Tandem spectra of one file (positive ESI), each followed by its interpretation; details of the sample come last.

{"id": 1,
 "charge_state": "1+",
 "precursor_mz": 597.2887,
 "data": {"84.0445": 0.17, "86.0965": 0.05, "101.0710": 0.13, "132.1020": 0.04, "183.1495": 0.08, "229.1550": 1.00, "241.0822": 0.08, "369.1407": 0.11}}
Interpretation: Likely formula C26H40N6O10 ([M+H]+, ion C26H41N6O10+). (p = 0.96). RT = 3.3 min.
Peak formulas, by exact mass: m/z 84.0445 C4H6NO+; m/z 86.0965 C5H12N+; m/z 101.0710 C4H9N2O+; m/z 132.1020 C6H14NO2+; m/z 183.1495 C10H19N2O+; m/z 229.1550 C11H21N2O3+; m/z 369.1407 C15H21N4O7+
Ranked candidates for C26H40N6O10 [M+H]+: CCC(C)C(NC(=O)C1CCCN1C(=O)C(CCC(N)=O)NC(=O)C(CCC(=O)O)NC(=O)C1CCC(=O)N1)C(=O)O (in silico) 11%; CC(C)CC(NC(=O)C1CCCN1C(=O)C(CCC(N)=O)NC(=O)C(CCC(=O)O)NC(=O)C1CCC(=O)N1)C(=O)O (in silico) 3%; something else 86%

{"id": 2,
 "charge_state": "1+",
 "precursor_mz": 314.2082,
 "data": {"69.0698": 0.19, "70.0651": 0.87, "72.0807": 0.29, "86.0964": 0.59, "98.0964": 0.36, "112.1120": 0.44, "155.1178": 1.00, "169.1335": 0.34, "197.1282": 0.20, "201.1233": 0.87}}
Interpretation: Tentative composition C15H28N3O4+. (p = 0.81). RT = 3.3 min.
Peak formulas, by exact mass: m/z 69.0698 C5H9+; m/z 70.0651 C4H8N+; m/z 72.0807 C4H10N+; m/z 86.0964 C5H12N+; m/z 98.0964 C6H12N+; m/z 112.1120 C7H14N+; m/z 155.1178 C8H15N2O+ (loss of C7H13NO3); m/z 169.1335 C9H17N2O+ (loss of C6H11NO3); m/z 197.1282 C10H17N2O2+ (loss of C5H11NO2); m/z 201.1233 C9H17N2O3+ (loss of C6H11NO)

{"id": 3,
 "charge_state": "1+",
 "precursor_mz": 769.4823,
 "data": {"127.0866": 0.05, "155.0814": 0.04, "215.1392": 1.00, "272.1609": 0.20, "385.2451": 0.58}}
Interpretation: Composition C36H65N8O10+; not identified further. Likely class: Polypeptides. (p = 0.99). RT = 3.3 min.
Peak formulas, by exact mass: m/z 127.0866 C6H11N2O+; m/z 155.0814 C7H11N2O2+; m/z 215.1392 C10H19N2O3+

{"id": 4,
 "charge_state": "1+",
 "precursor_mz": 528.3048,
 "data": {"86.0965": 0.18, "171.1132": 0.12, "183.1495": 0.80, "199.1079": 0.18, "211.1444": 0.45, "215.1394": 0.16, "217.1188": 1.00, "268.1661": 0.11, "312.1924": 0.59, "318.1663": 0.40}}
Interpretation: Likely formula C24H41N5O8 ([M+H]+, ion C24H42N5O8+). Likely class: Polypeptides. (p = 0.98). RT = 3.3 min.
Peak formulas, by exact mass: m/z 86.0965 C5H12N+; m/z 171.1132 C8H15N2O2+; m/z 183.1495 C10H19N2O+; m/z 199.1079 C9H15N2O3+; m/z 211.1444 C11H19N2O2+; m/z 215.1394 C10H19N2O3+; m/z 217.1188 C9H17N2O4+; m/z 268.1661 C13H22N3O3+; m/z 312.1924 C15H26N3O4+; m/z 318.1663 C13H24N3O6+
Ranked candidates for C24H41N5O8 [M+H]+: CC(C)CC(NC(=O)C1CCCN1)C(=O)NC(C(=O)N1CCCC1C(=O)NC(C(=O)O)C(C)O)C(C)O (in silico) 13%; CCC(C)C(NC(=O)C1CCCN1)C(=O)NC(C(=O)N1CCCC1C(=O)NC(C(=O)O)C(C)O)C(C)O (in silico) 5%; something else 82%

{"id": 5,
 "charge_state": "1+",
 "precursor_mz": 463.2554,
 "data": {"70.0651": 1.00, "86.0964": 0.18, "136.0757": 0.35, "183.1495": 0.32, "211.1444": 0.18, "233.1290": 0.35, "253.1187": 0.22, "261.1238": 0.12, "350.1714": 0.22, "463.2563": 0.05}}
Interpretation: Likely formula C23H34N4O6 ([M+H]+, ion C23H35N4O6+). Likely class: Polypeptides. (p = 1.00). RT = 3.3 min.
Peak formulas, by exact mass: m/z 70.0651 C4H8N+; m/z 86.0964 C5H12N+; m/z 136.0757 C8H10NO+; m/z 183.1495 C10H19N2O+; m/z 211.1444 C11H19N2O2+; m/z 233.1290 C13H17N2O2+; m/z 253.1187 C12H17N2O4+; m/z 261.1238 C14H17N2O3+; m/z 350.1714 C17H24N3O5+ (loss of C6H11NO); m/z 463.2563 C23H35N4O6+ (precursor)

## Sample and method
Organism: Escherichia coli
Acquired on: Orbitrap ID-X
Study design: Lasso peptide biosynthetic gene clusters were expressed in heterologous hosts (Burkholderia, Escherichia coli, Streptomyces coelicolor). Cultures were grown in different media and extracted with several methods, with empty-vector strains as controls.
Method: Orbitrap ID-X LC-MS/MS
Extract: XAD resin
Data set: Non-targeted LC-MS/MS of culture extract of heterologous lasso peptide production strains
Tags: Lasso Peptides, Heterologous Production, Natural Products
